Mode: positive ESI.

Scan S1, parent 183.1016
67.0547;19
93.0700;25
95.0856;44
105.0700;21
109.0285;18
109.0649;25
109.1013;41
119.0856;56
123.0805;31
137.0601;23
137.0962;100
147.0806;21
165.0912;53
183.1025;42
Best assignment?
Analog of Dihydroactinidiolide (CC1(C)CCCC2(C)OC(=O)C=C12); mass difference +1.9793, +O -CH2. Likely C10H14O3, observed as [M+H]+. The formula is firmer than the structure. Elutes at 135 s.

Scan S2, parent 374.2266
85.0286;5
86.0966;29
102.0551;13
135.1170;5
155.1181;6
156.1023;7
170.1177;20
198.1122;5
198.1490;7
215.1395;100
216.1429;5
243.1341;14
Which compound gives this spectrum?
Ion C17H32N3O6+, likely [M+H]+ of C17H31N3O6; structure open. Elutes at 150 s.

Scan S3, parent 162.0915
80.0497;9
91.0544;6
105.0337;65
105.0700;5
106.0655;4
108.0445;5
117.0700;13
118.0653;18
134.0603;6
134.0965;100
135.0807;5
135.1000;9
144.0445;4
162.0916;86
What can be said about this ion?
The ion is C10H12NO+. Elutes at 152 s.

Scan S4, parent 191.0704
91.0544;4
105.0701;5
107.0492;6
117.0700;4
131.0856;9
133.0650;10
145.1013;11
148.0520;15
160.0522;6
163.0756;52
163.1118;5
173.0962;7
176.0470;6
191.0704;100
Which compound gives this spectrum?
The ion is C11H11O3+. Elutes at 152 s.

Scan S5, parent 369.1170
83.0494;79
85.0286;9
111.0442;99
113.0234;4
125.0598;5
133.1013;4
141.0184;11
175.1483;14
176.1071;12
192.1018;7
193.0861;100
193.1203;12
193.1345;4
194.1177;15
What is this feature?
Ion C17H21O9+, likely [M+H]+ of C17H20O9; structure open. Elutes at 155 s.

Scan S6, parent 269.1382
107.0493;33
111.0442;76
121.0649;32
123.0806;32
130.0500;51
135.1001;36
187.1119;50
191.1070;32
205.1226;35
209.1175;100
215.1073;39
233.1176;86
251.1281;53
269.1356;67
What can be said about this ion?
No confident match or formula. Elutes at 157 s.

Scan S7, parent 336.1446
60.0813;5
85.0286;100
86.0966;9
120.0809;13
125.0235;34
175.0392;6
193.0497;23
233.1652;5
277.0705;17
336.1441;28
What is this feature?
The ion is C17H22NO6+. Elutes at 157 s.

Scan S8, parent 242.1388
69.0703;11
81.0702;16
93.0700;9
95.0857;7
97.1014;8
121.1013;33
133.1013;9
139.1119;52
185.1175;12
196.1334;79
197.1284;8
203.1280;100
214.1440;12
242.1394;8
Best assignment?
The ion is C12H20NO4+. Elutes at 158 s.

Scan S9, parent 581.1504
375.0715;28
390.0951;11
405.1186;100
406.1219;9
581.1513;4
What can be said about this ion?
The ion is C26H29O15+. Class: Flavonoids. Elutes at 159 s.

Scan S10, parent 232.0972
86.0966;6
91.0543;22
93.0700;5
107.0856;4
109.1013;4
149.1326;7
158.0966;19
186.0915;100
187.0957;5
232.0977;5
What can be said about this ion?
Ion C13H14NO3+, likely [M+H]+ of C13H13NO3; structure open. Elutes at 166 s.

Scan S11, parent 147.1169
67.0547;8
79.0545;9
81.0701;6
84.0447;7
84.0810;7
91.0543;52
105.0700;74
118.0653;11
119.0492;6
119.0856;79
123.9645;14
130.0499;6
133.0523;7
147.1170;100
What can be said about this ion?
The ion is C11H15+. May be an in-source fragment. Elutes at 170 s.

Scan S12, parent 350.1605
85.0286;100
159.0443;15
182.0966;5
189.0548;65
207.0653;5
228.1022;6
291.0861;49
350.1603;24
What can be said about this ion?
The ion is C18H24NO6+. Elutes at 172 s.

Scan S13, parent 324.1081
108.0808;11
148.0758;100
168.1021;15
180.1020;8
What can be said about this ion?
Ion C15H18NO7+, likely [M+H]+ of C15H17NO7; structure open. Elutes at 173 s.

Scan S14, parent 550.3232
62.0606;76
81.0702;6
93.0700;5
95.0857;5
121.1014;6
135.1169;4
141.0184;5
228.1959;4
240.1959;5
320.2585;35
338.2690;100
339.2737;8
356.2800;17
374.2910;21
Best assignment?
The ion is C26H48NO11+. Elutes at 174 s.

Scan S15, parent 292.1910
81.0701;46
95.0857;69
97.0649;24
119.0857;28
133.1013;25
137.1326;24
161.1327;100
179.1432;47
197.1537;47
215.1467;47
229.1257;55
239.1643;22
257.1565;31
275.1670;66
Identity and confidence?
The ion is C17H26NO3+. Another ion of the same compound would help confirm this. Elutes at 175 s.

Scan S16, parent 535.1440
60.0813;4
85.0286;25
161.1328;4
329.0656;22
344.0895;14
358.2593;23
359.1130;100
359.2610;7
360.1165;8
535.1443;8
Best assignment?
Ion C25H27O13+, likely [M+H]+ of C25H26O13; structure open. Elutes at 182 s.

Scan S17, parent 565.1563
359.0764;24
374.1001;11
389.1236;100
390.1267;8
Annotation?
Ion C26H29O14+, likely [M+H]+ of C26H28O14; structure open. Elutes at 184 s.

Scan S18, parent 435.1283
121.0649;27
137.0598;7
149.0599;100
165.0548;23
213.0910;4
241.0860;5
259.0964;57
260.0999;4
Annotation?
Ion C21H23O10+, likely [M+H]+ of C21H22O10; structure open. Elutes at 186 s.
Structure candidates for C21H22O10 [M+H]+, most likely first: CC(C(=O)c1ccc(OC2OC(C(=O)O)C(O)C(O)C2O)cc1O)c1ccc(O)cc1, p=23% | not listed, p=77%

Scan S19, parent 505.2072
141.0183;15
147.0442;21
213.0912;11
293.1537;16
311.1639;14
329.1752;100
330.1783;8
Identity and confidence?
Ion C26H33O10+, likely [M+H]+ of C26H32O10; structure open. Elutes at 186 s.

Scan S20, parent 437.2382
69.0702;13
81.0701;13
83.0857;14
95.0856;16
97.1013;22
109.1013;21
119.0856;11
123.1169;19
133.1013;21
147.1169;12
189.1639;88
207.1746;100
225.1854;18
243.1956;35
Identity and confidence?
Ion C20H37O10+, likely [M+H]+ of C20H36O10; structure open. Elutes at 191 s.

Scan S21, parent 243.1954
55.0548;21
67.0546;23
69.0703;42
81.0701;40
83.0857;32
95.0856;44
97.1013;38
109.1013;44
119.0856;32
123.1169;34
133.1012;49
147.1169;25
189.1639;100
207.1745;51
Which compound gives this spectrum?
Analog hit: 16-hydroxypalmitic acid | O=C(O)CCCCCCCCCCCCCCCO | [M+H]+ | delta -30.0470 | -C2H6. Formula C14H26O3, [M+H]+. The scaffold is a hypothesis. Co-elutes with S20, which gives this ion as a fragment: possibly formed in the source. Elutes at 191 s.

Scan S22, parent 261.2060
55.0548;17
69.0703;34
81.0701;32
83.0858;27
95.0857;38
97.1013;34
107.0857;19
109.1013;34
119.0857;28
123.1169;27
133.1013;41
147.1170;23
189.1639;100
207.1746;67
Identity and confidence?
Ion C14H29O4+, likely [M+H]+ of C14H28O4; structure open. Elutes at 191 s.

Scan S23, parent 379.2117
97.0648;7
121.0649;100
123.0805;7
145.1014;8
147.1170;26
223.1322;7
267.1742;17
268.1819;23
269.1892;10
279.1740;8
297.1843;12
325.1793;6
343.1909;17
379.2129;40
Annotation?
Ion C21H31O6+, likely [M+H]+ of C21H30O6; structure open. Elutes at 192 s.
Structure candidates for C21H30O6 [M+H]+, most likely first: CC12CCC(=O)C=C1CCC1C2C(O)CC2(C)C1CCC2(O)C(=O)C(O)O, p=23% | CC12CCC(=O)C=C1CCC1C2C(O)CC23COC(O)(CO)C2(O)CCC13, p=8% | 18-hydroxycortisol, CC12CCC(=O)C=C1CCC1C2C(O)CC2(CO)C1CCC2(O)C(=O)CO, p=5% | CC12CCC(=O)C=C1CCC1C2C(O)(O)CC2(C)C1CCC2(O)C(=O)CO, p=4% | CC12CCC(=O)C=C1CCC1C2C(O)CC2(C)C(O)(C(=O)CO)CCC12O, p=3% | not listed, p=57%

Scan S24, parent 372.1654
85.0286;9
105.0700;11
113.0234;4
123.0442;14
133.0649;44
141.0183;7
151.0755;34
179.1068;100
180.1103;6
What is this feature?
Ion C17H26NO8+, likely [M+NH4]+ of C17H22O8; structure open. Elutes at 195 s.

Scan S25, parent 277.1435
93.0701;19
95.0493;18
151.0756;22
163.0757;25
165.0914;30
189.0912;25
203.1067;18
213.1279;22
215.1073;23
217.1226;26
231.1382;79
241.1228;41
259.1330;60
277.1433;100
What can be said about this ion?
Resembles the [M+H-H2O]+ spectrum of artemisinin (CC1CCC2C(C)C(=O)OC3OC4(C)CCC1C32OO4, m/z 265.1434); the precursor differs by +C. Ion formula C16H21O4+. The scaffold is a hypothesis. Elutes at 204 s.

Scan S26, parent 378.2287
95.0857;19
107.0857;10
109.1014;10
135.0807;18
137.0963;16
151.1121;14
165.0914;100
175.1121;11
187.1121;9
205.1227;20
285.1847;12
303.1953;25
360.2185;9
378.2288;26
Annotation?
The ion is C21H32NO5+. Class: Carboxylic acids and derivatives. Elutes at 204 s.

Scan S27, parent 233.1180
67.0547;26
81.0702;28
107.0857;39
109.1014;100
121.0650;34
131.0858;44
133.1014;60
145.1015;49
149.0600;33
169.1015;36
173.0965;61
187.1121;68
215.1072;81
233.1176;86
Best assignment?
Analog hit: 12,15-dihydroxy-7-methyl-8-oxabicyclo[11.3.0]hexadeca-2,10-dien-9-one | CC1CCCC=CC2CC(O)CC2C(O)C=CC(=O)O1 | [M+H-H2O]+ | delta -30.0470 | -C2H6. That gives C14H17O3+. The scaffold is a hypothesis. Elutes at 206 s.

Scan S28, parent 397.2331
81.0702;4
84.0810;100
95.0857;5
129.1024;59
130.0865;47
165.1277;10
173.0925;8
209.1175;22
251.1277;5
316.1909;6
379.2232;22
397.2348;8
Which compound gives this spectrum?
Ion C20H33N2O6+, likely [M+H]+ of C20H32N2O6; structure open. Elutes at 213 s.

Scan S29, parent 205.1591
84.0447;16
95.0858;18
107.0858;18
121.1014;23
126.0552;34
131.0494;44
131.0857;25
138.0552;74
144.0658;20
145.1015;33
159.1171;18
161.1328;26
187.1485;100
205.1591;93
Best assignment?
The ion is C14H21O+. Elutes at 216 s.

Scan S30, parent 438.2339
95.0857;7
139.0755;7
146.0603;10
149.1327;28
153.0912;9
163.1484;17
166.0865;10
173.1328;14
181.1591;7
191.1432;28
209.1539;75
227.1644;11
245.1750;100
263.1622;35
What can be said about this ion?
Ion C19H36NO10+, likely [M+NH4]+ of C19H32O10; structure open. Elutes at 221 s.

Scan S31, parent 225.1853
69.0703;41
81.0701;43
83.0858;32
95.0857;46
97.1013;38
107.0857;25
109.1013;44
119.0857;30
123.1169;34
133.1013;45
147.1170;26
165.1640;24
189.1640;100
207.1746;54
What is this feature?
The ion is C14H25O2+. Elutes at 225 s.

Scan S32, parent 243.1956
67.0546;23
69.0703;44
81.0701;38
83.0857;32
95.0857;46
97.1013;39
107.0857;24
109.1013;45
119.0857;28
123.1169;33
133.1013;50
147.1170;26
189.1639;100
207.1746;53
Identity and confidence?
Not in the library, but it fragments like 16-hydroxypalmitic acid (O=C(O)CCCCCCCCCCCCCCCO) offset by -30.0470 = -C2H6. Ion C14H27O3+, neutral C14H26O3. The link is tentative. Elutes at 225 s.

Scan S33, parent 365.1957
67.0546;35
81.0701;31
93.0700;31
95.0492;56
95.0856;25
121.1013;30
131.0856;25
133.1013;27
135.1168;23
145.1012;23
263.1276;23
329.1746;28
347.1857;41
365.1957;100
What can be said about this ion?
The ion is C20H29O6+. Elutes at 231 s.

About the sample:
Species: Homo sapiens
Acquired on: Q Exactive
Study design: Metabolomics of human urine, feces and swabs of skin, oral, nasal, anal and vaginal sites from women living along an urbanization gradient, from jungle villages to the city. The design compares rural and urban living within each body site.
Sample: method: C18 positive ESI, Q Exactive; clinical group: healthy; extract: methanol; material: urine
Title: Amerindians UrbanizationGradient
